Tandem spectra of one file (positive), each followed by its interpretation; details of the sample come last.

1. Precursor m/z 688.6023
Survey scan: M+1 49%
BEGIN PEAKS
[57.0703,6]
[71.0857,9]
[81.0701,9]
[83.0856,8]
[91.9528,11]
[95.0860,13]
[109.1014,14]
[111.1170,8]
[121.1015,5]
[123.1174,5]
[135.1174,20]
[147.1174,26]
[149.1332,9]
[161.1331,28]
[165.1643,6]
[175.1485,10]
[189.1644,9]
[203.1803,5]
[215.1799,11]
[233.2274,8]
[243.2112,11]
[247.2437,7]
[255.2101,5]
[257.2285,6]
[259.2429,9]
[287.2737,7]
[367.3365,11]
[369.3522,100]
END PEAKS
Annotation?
Lipid: CE 20:5 (C47H74O2, [M+NH4]+). Retention time: 21.0 min. Collision energy 27.5.
Fragment ions: 369.3522 C27H45+; 367.3365 C27H43+; 287.2737 C21H35+; 259.2429 C19H31+; 257.2285 C19H29+; 255.2101 C19H27+; 247.2437 C18H31+; 243.2112 C18H27+; 233.2274 C17H29+; 215.1799 C16H23+; 203.1803 C15H23+; 189.1644 C14H21+; 175.1485 C13H19+; 165.1643 C12H21+; 161.1331 C12H17+; 149.1332 C11H17+; 147.1174 C11H15+; 135.1174 C10H15+; 123.1174 C9H15+; 121.1015 C9H13+; 111.1170 C8H15+; 109.1014 C8H13+; 95.0860 C7H11+; 83.0856 C6H11+; 81.0701 C6H9+; 71.0857 C5H11+; 57.0703 C4H9+

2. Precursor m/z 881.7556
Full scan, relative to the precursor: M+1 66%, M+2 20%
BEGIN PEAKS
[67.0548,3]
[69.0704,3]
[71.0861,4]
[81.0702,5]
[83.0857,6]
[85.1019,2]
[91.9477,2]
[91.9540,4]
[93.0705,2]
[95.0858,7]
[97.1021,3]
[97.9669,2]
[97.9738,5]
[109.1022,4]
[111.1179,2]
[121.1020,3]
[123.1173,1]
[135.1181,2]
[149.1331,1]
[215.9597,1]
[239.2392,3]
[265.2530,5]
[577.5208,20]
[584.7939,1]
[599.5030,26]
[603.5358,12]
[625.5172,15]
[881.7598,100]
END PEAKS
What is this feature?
C55H102NaO6+; most likely C55H102O6 as [M+Na]+. No structure assigned. Class: Glycerolipids. Retention time: 21.2 min. Collision energy 27.5.
Fragment ions: 881.7598 C55H102NaO6+ (precursor); 625.5172 C39H70NaO4+; 239.2392 C16H31O+; 149.1331 C11H17+; 135.1181 C10H15+; 123.1173 C9H15+; 121.1020 C9H13+; 111.1179 C8H15+; 109.1022 C8H13+; 97.1021 C7H13+; 95.0858 C7H11+; 93.0705 C7H9+; 85.1019 C6H13+; 83.0857 C6H11+; 81.0702 C6H9+; 71.0861 C5H11+; 69.0704 C5H9+; 67.0548 C5H7+

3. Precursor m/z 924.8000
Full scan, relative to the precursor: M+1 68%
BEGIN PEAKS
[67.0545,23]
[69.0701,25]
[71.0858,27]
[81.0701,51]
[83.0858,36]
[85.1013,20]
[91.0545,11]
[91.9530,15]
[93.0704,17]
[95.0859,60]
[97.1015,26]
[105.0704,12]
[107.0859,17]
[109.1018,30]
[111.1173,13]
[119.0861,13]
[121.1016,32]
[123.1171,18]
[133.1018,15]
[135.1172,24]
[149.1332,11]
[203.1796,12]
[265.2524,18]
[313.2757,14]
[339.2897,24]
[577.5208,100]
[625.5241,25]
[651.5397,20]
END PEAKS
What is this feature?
triacylglycerol; TG 56:6; C59H102O6; [M+NH4]+. Sum composition; the individual chains are not resolved. Retention time: 20.8 min. Collision energy 27.5.
Fragment ions: 651.5397 C43H71O4+; 625.5241 C41H69O4+; 577.5208 C37H69O4+; 339.2897 C21H39O3+; 313.2757 C19H37O3+; 265.2524 C18H33O+; 203.1796 C15H23+; 149.1332 C11H17+; 135.1172 C10H15+; 133.1018 C10H13+; 123.1171 C9H15+; 121.1016 C9H13+; 119.0861 C9H11+; 111.1173 C8H15+; 109.1018 C8H13+; 107.0859 C8H11+; 105.0704 C8H9+; 97.1015 C7H13+; 95.0859 C7H11+; 93.0704 C7H9+; 91.0545 C7H7+; 85.1013 C6H13+; 83.0858 C6H11+; 81.0701 C6H9+; 71.0858 C5H11+; 69.0701 C5H9+; 67.0545 C5H7+

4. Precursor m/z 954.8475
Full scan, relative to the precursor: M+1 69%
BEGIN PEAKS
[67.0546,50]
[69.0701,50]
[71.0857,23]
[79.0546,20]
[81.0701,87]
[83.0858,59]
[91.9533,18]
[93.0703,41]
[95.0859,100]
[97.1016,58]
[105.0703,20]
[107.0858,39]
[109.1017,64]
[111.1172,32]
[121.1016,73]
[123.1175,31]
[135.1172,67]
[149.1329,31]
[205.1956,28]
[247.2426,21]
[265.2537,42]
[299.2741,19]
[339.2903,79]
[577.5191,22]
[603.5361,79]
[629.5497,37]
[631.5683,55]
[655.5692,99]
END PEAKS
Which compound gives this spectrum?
Lipid: TG 58:5 (C61H108O6, [M+NH4]+). Retention time: 21.2 min. Collision energy 27.5.
Fragment ions: 655.5692 C43H75O4+; 631.5683 C41H75O4+; 629.5497 C41H73O4+; 603.5361 C39H71O4+; 577.5191 C37H69O4+; 339.2903 C21H39O3+; 299.2741 C22H35+; 265.2537 C18H33O+; 247.2426 C18H31+; 205.1956 C15H25+; 149.1329 C11H17+; 135.1172 C10H15+; 123.1175 C9H15+; 121.1016 C9H13+; 111.1172 C8H15+; 109.1017 C8H13+; 107.0858 C8H11+; 105.0703 C8H9+; 97.1016 C7H13+; 95.0859 C7H11+; 93.0703 C7H9+; 83.0858 C6H11+; 81.0701 C6H9+; 79.0546 C6H7+; 71.0857 C5H11+; 69.0701 C5H9+; 67.0546 C5H7+

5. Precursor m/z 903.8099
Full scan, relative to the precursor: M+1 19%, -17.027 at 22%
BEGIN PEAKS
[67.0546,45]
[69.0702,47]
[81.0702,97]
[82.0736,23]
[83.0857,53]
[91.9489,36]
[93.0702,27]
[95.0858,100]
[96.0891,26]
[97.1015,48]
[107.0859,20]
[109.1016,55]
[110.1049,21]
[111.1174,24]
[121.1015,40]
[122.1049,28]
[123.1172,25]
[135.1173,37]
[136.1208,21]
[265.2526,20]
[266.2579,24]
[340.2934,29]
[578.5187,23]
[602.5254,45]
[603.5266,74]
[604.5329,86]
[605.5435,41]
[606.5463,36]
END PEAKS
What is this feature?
The ion is C56H107N2O6+. This ion alone may not settle the call. Retention time: 20.8 min. Collision energy 27.5.
Fragment ions: 606.5463 C38H72NO4+; 605.5435 C34H73N2O6+; 604.5329 C38H70NO4+; 578.5187 C36H68NO4+; 265.2526 C18H33O+; 135.1173 C10H15+; 123.1172 C9H15+; 121.1015 C9H13+; 111.1174 C8H15+; 109.1016 C8H13+; 107.0859 C8H11+; 97.1015 C7H13+; 95.0858 C7H11+; 93.0702 C7H9+; 83.0857 C6H11+; 81.0702 C6H9+; 69.0702 C5H9+; 67.0546 C5H7+

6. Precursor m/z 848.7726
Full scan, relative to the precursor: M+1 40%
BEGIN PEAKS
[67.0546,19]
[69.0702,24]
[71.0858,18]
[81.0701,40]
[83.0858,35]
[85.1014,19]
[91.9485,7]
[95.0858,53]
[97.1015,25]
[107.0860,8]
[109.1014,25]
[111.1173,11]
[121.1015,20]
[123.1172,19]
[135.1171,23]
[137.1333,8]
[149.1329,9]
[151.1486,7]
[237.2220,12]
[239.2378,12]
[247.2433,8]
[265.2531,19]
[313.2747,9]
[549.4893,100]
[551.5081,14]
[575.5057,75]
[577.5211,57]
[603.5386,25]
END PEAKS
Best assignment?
Lipid: TG 50:2 (C53H98O6, [M+NH4]+). Retention time: 21.1 min. Collision energy 27.5.
Fragment ions: 603.5386 C39H71O4+; 577.5211 C37H69O4+; 575.5057 C37H67O4+; 551.5081 C35H67O4+; 549.4893 C35H65O4+; 313.2747 C19H37O3+; 265.2531 C18H33O+; 247.2433 C18H31+; 239.2378 C16H31O+; 237.2220 C16H29O+; 151.1486 C11H19+; 149.1329 C11H17+; 137.1333 C10H17+; 135.1171 C10H15+; 123.1172 C9H15+; 121.1015 C9H13+; 111.1173 C8H15+; 109.1014 C8H13+; 107.0860 C8H11+; 97.1015 C7H13+; 95.0858 C7H11+; 85.1014 C6H13+; 83.0858 C6H11+; 81.0701 C6H9+; 71.0858 C5H11+; 69.0702 C5H9+; 67.0546 C5H7+

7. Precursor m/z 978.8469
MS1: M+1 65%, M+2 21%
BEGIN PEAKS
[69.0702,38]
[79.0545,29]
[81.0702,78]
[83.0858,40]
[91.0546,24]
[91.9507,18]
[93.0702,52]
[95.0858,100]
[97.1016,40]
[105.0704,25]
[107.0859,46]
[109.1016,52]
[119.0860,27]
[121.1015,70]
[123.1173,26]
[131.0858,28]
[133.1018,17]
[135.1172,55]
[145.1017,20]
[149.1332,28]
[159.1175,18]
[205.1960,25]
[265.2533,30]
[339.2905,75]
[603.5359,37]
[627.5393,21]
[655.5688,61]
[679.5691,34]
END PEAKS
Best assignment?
triacylglycerol; TG 60:7; C63H108O6; [M+NH4]+. Retention time: 21.0 min. Collision energy 27.5.
Fragment ions: 679.5691 C45H75O4+; 655.5688 C43H75O4+; 627.5393 C41H71O4+; 603.5359 C39H71O4+; 339.2905 C21H39O3+; 265.2533 C18H33O+; 205.1960 C15H25+; 159.1175 C12H15+; 149.1332 C11H17+; 145.1017 C11H13+; 135.1172 C10H15+; 133.1018 C10H13+; 131.0858 C10H11+; 123.1173 C9H15+; 121.1015 C9H13+; 119.0860 C9H11+; 109.1016 C8H13+; 107.0859 C8H11+; 105.0704 C8H9+; 97.1016 C7H13+; 95.0858 C7H11+; 93.0702 C7H9+; 91.0546 C7H7+; 83.0858 C6H11+; 81.0702 C6H9+; 79.0545 C6H7+; 69.0702 C5H9+

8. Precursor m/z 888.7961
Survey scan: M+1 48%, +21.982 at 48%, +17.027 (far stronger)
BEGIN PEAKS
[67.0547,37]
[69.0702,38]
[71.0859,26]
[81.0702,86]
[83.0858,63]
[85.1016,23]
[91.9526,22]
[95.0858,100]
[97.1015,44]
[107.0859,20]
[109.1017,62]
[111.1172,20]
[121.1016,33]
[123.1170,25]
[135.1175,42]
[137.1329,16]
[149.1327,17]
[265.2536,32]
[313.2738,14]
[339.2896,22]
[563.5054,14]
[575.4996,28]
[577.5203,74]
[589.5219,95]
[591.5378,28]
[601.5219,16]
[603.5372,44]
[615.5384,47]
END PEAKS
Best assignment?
Level 3: TG 53:3 | C56H102O6 | [M+NH4]+. Retention time: 21.1 min. Collision energy 27.5.
Fragment ions: 615.5384 C40H71O4+; 603.5372 C39H71O4+; 601.5219 C39H69O4+; 591.5378 C38H71O4+; 589.5219 C38H69O4+; 577.5203 C37H69O4+; 563.5054 C36H67O4+; 339.2896 C21H39O3+; 313.2738 C19H37O3+; 265.2536 C18H33O+; 149.1327 C11H17+; 137.1329 C10H17+; 135.1175 C10H15+; 123.1170 C9H15+; 121.1016 C9H13+; 111.1172 C8H15+; 109.1017 C8H13+; 107.0859 C8H11+; 97.1015 C7H13+; 95.0858 C7H11+; 85.1016 C6H13+; 83.0858 C6H11+; 81.0702 C6H9+; 71.0859 C5H11+; 69.0702 C5H9+; 67.0547 C5H7+

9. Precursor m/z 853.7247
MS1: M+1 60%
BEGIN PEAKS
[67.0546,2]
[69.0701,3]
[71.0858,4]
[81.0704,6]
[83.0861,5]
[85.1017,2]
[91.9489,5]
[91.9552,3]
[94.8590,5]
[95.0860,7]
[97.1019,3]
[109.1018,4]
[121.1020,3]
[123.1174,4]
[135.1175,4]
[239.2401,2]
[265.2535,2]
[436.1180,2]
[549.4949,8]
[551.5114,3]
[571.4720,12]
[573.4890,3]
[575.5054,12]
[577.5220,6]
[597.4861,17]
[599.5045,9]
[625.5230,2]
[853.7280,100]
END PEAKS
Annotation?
C53H98NaO6+; most likely C53H98O6 as [M+Na]+. No structure assigned. Class: Glycerolipids. Retention time: 20.8 min. Collision energy 27.5.
Fragment ions: 853.7280 C53H98NaO6+ (precursor); 625.5230 C39H70NaO4+; 597.4861 C37H66NaO4+; 135.1175 C10H15+; 123.1174 C9H15+; 121.1020 C9H13+; 109.1018 C8H13+; 97.1019 C7H13+; 95.0860 C7H11+; 85.1017 C6H13+; 83.0861 C6H11+; 81.0704 C6H9+; 71.0858 C5H11+; 69.0701 C5H9+; 67.0546 C5H7+

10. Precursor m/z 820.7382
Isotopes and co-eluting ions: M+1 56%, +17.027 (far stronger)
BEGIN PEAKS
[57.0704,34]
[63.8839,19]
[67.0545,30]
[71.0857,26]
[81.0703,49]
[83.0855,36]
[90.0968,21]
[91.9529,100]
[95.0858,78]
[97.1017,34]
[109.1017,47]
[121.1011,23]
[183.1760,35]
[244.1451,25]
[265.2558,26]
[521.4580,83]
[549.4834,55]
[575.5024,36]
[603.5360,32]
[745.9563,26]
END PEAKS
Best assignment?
Level 3: TG 48:2 | C51H94O6 | [M+NH4]+. Sum composition; the individual chains are not resolved. Retention time: 20.9 min. Collision energy 27.5.
Fragment ions: 603.5360 C39H71O4+; 575.5024 C37H67O4+; 521.4580 C33H61O4+; 265.2558 C18H33O+; 183.1760 C12H23O+; 121.1011 C9H13+; 109.1017 C8H13+; 97.1017 C7H13+; 95.0858 C7H11+; 83.0855 C6H11+; 81.0703 C6H9+; 71.0857 C5H11+; 67.0545 C5H7+; 57.0704 C4H9+

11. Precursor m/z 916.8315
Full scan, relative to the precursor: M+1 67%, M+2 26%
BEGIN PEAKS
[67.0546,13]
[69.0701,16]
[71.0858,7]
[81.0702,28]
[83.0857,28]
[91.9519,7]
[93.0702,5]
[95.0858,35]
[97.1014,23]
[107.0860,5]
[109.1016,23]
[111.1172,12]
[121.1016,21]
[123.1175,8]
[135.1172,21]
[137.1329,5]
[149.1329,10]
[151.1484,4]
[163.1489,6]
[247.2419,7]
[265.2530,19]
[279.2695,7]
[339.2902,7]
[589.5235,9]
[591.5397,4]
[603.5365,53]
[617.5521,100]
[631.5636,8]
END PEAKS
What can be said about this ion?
Lipid: TG 55:3 (C58H106O6, [M+NH4]+). Retention time: 21.2 min. Collision energy 27.5.
Fragment ions: 631.5636 C41H75O4+; 617.5521 C40H73O4+; 603.5365 C39H71O4+; 589.5235 C38H69O4+; 339.2902 C21H39O3+; 279.2695 C19H35O+; 265.2530 C18H33O+; 247.2419 C18H31+; 163.1489 C12H19+; 151.1484 C11H19+; 149.1329 C11H17+; 137.1329 C10H17+; 135.1172 C10H15+; 123.1175 C9H15+; 121.1016 C9H13+; 111.1172 C8H15+; 109.1016 C8H13+; 107.0860 C8H11+; 97.1014 C7H13+; 95.0858 C7H11+; 93.0702 C7H9+; 83.0857 C6H11+; 81.0702 C6H9+; 71.0858 C5H11+; 69.0701 C5H9+; 67.0546 C5H7+

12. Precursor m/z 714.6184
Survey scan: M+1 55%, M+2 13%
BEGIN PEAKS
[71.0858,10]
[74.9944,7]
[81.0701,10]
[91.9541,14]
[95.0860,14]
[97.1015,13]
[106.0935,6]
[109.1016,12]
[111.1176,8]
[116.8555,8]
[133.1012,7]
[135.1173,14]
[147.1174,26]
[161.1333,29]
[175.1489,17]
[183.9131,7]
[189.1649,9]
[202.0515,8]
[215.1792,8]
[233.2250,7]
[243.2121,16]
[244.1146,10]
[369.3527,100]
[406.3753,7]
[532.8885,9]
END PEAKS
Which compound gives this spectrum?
Level 3: CE 22:6 | C49H76O2 | [M+NH4]+. The chain is known only by its carbons and double bonds. Retention time: 21.1 min. Collision energy 27.5.
Fragment ions: 369.3527 C27H45+; 244.1146 C18H14N+; 243.2121 C18H27+; 233.2250 C17H29+; 215.1792 C16H23+; 189.1649 C14H21+; 175.1489 C13H19+; 161.1333 C12H17+; 147.1174 C11H15+; 135.1173 C10H15+; 133.1012 C10H13+; 111.1176 C8H15+; 109.1016 C8H13+; 97.1015 C7H13+; 95.0860 C7H11+; 81.0701 C6H9+; 71.0858 C5H11+

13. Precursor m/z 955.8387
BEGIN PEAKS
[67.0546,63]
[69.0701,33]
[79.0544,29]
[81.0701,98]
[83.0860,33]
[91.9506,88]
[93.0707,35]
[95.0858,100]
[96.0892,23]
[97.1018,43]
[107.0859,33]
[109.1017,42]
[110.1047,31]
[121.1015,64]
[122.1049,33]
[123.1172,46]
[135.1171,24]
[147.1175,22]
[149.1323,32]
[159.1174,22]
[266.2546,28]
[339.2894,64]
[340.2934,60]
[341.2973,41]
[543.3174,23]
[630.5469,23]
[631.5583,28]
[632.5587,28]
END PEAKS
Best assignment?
The ion is C60H111N2O6+. This ion alone may not settle the call. Retention time: 21.0 min. Collision energy 27.5.
Fragment ions: 632.5587 C40H74NO4+; 631.5583 C36H75N2O6+; 630.5469 C40H72NO4+; 341.2973 C23H37N2+; 339.2894 C21H39O3+; 159.1174 C12H15+; 149.1323 C11H17+; 147.1175 C11H15+; 135.1171 C10H15+; 123.1172 C9H15+; 121.1015 C9H13+; 109.1017 C8H13+; 107.0859 C8H11+; 97.1018 C7H13+; 95.0858 C7H11+; 93.0707 C7H9+; 83.0860 C6H11+; 81.0701 C6H9+; 79.0544 C6H7+; 69.0701 C5H9+; 67.0546 C5H7+

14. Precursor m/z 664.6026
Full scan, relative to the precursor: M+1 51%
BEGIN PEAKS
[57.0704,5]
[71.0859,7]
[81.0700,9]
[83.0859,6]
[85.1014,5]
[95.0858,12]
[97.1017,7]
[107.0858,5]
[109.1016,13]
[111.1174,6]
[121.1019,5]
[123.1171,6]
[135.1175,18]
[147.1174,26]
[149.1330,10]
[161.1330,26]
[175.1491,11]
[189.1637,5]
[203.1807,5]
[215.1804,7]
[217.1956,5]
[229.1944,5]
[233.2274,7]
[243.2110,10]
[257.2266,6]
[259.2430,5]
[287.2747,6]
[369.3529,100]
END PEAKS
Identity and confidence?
Fragments are those of a cholesteryl ester. Mass fits CE 18:3, C45H74O2, as [M+NH4]+. Retention time: 21.3 min. Collision energy 27.5.
Fragment ions: 369.3529 C27H45+; 287.2747 C21H35+; 259.2430 C19H31+; 257.2266 C19H29+; 243.2110 C18H27+; 233.2274 C17H29+; 229.1944 C17H25+; 217.1956 C16H25+; 215.1804 C16H23+; 203.1807 C15H23+; 189.1637 C14H21+; 175.1491 C13H19+; 161.1330 C12H17+; 149.1330 C11H17+; 147.1174 C11H15+; 135.1175 C10H15+; 123.1171 C9H15+; 121.1019 C9H13+; 111.1174 C8H15+; 109.1016 C8H13+; 107.0858 C8H11+; 97.1017 C7H13+; 95.0858 C7H11+; 85.1014 C6H13+; 83.0859 C6H11+; 81.0700 C6H9+; 71.0859 C5H11+; 57.0704 C4H9+

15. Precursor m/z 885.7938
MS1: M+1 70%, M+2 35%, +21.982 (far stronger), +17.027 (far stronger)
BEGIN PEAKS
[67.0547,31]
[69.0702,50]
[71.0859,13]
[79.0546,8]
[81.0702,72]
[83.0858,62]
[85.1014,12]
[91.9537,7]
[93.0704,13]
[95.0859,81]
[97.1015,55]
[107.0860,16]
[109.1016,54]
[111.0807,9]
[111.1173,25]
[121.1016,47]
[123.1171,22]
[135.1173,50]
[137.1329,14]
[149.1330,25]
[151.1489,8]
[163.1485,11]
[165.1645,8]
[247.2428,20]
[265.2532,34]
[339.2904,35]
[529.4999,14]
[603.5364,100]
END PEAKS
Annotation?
C57H105O6+; most likely C57H104O6 as [M+H]+. No structure assigned. Class: Glycerolipids. Retention time: 21.0 min. Collision energy 27.5.
Fragment ions: 603.5364 C39H71O4+; 529.4999 C36H65O2+; 339.2904 C21H39O3+; 265.2532 C18H33O+; 247.2428 C18H31+; 165.1645 C12H21+; 163.1485 C12H19+; 151.1489 C11H19+; 149.1330 C11H17+; 137.1329 C10H17+; 135.1173 C10H15+; 123.1171 C9H15+; 121.1016 C9H13+; 111.1173 C8H15+; 111.0807 C7H11O+; 109.1016 C8H13+; 107.0860 C8H11+; 97.1015 C7H13+; 95.0859 C7H11+; 93.0704 C7H9+; 85.1014 C6H13+; 83.0858 C6H11+; 81.0702 C6H9+; 79.0546 C6H7+; 71.0859 C5H11+; 69.0702 C5H9+; 67.0547 C5H7+

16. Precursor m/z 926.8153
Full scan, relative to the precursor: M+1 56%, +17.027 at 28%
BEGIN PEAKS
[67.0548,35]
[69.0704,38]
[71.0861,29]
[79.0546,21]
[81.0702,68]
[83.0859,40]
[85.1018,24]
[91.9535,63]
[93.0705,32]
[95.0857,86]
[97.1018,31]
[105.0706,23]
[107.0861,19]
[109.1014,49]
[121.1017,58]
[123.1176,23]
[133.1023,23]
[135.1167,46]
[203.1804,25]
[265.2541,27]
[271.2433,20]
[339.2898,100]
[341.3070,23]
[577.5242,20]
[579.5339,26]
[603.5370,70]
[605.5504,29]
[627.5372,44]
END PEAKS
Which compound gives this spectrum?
Lipid: TG 56:5 (C59H104O6, [M+NH4]+). Retention time: 21.2 min. Collision energy 27.5.
Fragment ions: 627.5372 C41H71O4+; 605.5504 C39H73O4+; 603.5370 C39H71O4+; 579.5339 C37H71O4+; 577.5242 C37H69O4+; 341.3070 C21H41O3+; 339.2898 C21H39O3+; 271.2433 C20H31+; 265.2541 C18H33O+; 203.1804 C15H23+; 135.1167 C10H15+; 133.1023 C10H13+; 123.1176 C9H15+; 121.1017 C9H13+; 109.1014 C8H13+; 107.0861 C8H11+; 105.0706 C8H9+; 97.1018 C7H13+; 95.0857 C7H11+; 93.0705 C7H9+; 85.1018 C6H13+; 83.0859 C6H11+; 81.0702 C6H9+; 79.0546 C6H7+; 71.0861 C5H11+; 69.0704 C5H9+; 67.0548 C5H7+

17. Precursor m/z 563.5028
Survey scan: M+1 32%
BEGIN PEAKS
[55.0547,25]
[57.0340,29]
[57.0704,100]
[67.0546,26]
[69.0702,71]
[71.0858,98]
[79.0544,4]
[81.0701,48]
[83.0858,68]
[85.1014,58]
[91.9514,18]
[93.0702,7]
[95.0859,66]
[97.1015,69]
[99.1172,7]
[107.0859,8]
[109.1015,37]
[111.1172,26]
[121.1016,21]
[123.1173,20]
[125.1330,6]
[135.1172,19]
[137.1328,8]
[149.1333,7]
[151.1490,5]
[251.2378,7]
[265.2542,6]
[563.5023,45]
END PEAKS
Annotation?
The ion is C36H67O4+. Class: Glycerolipids. Retention time: 20.9 min. Collision energy 27.5.
Fragment ions: 563.5023 C36H67O4+ (precursor); 265.2542 C18H33O+; 251.2378 C17H31O+; 151.1490 C11H19+; 149.1333 C11H17+; 137.1328 C10H17+; 135.1172 C10H15+; 125.1330 C9H17+; 123.1173 C9H15+; 121.1016 C9H13+; 111.1172 C8H15+; 109.1015 C8H13+; 107.0859 C8H11+; 99.1172 C7H15+; 97.1015 C7H13+; 95.0859 C7H11+; 93.0702 C7H9+; 85.1014 C6H13+; 83.0858 C6H11+; 81.0701 C6H9+; 79.0544 C6H7+; 71.0858 C5H11+; 69.0702 C5H9+; 67.0546 C5H7+; 57.0704 C4H9+; 57.0340 C3H5O+; 55.0547 C4H7+

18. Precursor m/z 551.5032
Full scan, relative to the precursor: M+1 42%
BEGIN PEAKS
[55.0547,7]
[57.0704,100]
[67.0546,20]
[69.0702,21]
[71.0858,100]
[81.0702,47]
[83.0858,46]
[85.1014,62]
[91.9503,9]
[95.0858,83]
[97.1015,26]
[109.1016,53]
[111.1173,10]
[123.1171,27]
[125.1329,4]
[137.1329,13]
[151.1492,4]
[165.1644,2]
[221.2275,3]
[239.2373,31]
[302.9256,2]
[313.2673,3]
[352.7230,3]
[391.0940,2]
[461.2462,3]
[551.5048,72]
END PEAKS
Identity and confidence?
The ion is C35H67O4+. Class: Glycerolipids. Retention time: 21.1 min. Collision energy 27.5.
Fragment ions: 551.5048 C35H67O4+ (precursor); 239.2373 C16H31O+; 151.1492 C11H19+; 137.1329 C10H17+; 125.1329 C9H17+; 123.1171 C9H15+; 111.1173 C8H15+; 109.1016 C8H13+; 97.1015 C7H13+; 95.0858 C7H11+; 85.1014 C6H13+; 83.0858 C6H11+; 81.0702 C6H9+; 71.0858 C5H11+; 69.0702 C5H9+; 67.0546 C5H7+; 57.0704 C4H9+; 55.0547 C4H7+

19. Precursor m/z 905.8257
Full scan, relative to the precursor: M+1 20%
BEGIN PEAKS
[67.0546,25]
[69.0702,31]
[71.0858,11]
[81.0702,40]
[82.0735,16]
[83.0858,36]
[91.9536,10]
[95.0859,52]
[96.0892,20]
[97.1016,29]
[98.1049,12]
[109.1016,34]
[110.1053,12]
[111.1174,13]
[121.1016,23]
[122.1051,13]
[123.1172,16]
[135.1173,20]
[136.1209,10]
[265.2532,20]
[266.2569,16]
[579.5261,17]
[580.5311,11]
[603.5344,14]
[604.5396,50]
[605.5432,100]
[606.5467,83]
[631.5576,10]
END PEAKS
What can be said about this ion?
The ion is C56H109N2O6+. This ion alone may not settle the call. Retention time: 21.2 min. Collision energy 27.5.
Fragment ions: 606.5467 C38H72NO4+; 605.5432 C34H73N2O6+; 580.5311 C36H70NO4+; 265.2532 C18H33O+; 135.1173 C10H15+; 123.1172 C9H15+; 121.1016 C9H13+; 111.1174 C8H15+; 109.1016 C8H13+; 97.1016 C7H13+; 95.0859 C7H11+; 83.0858 C6H11+; 81.0702 C6H9+; 71.0858 C5H11+; 69.0702 C5H9+; 67.0546 C5H7+

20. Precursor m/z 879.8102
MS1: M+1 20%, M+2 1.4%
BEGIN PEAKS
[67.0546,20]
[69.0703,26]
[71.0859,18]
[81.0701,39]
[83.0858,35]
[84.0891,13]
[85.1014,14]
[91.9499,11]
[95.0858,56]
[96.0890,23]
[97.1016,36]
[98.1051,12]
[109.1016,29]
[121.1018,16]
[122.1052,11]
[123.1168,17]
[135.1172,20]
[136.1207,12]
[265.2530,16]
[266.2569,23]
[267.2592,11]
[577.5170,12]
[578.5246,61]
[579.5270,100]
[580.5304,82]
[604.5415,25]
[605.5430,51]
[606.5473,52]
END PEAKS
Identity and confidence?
The ion is C54H107N2O6+. This ion alone may not settle the call. Retention time: 21.2 min. Collision energy 27.5.
Fragment ions: 606.5473 C38H72NO4+; 605.5430 C34H73N2O6+; 580.5304 C36H70NO4+; 265.2530 C18H33O+; 135.1172 C10H15+; 123.1168 C9H15+; 121.1018 C9H13+; 109.1016 C8H13+; 97.1016 C7H13+; 95.0858 C7H11+; 85.1014 C6H13+; 83.0858 C6H11+; 81.0701 C6H9+; 71.0859 C5H11+; 69.0703 C5H9+; 67.0546 C5H7+

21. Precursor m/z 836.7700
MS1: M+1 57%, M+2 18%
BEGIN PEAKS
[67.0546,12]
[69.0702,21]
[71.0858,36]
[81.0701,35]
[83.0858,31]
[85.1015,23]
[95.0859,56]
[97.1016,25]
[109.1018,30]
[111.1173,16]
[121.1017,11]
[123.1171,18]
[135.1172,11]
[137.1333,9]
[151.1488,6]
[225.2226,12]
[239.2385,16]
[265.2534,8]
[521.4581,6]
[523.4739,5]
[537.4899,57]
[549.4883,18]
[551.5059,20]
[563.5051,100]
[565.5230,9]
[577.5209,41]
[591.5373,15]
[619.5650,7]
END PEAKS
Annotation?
triacylglycerol; TG 49:1; C52H98O6; [M+NH4]+. Retention time: 20.9 min. Collision energy 27.5.
Fragment ions: 619.5650 C40H75O4+; 591.5373 C38H71O4+; 577.5209 C37H69O4+; 565.5230 C36H69O4+; 563.5051 C36H67O4+; 551.5059 C35H67O4+; 549.4883 C35H65O4+; 537.4899 C34H65O4+; 523.4739 C33H63O4+; 521.4581 C33H61O4+; 265.2534 C18H33O+; 239.2385 C16H31O+; 225.2226 C15H29O+; 151.1488 C11H19+; 137.1333 C10H17+; 135.1172 C10H15+; 123.1171 C9H15+; 121.1017 C9H13+; 111.1173 C8H15+; 109.1018 C8H13+; 97.1016 C7H13+; 95.0859 C7H11+; 85.1015 C6H13+; 83.0858 C6H11+; 81.0701 C6H9+; 71.0858 C5H11+; 69.0702 C5H9+; 67.0546 C5H7+

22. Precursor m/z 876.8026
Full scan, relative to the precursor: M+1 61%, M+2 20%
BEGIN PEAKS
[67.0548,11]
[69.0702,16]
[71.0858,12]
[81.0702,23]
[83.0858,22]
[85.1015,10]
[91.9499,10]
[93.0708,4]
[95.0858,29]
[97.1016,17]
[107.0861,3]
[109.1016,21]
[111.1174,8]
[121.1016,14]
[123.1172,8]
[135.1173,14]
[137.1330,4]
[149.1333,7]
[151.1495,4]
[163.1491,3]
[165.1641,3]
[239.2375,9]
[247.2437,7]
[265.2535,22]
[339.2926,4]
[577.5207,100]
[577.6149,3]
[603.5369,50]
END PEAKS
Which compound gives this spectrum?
[M+NH4]+ of TG 52:2, C55H102O6 (rule-based lipid annotation). Retention time: 21.1 min. Collision energy 27.5.
Fragment ions: 603.5369 C39H71O4+; 577.5207 C37H69O4+; 265.2535 C18H33O+; 247.2437 C18H31+; 239.2375 C16H31O+; 149.1333 C11H17+; 137.1330 C10H17+; 135.1173 C10H15+; 123.1172 C9H15+; 121.1016 C9H13+; 111.1174 C8H15+; 109.1016 C8H13+; 97.1016 C7H13+; 95.0858 C7H11+; 85.1015 C6H13+; 83.0858 C6H11+; 81.0702 C6H9+; 71.0858 C5H11+; 69.0702 C5H9+; 67.0548 C5H7+

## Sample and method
Organism: Mus musculus
Acquired on: Thermo Q Exactive Orbitrap
Medium: linoleic acid-enriched diet
Material: blood plasma
Treatment: vehicle
This injection: diet: LA; sample source: Plasma; chromatography: Reversed phase; Thermo Acclaim C30 (150 x 2.1mm,3um)
Data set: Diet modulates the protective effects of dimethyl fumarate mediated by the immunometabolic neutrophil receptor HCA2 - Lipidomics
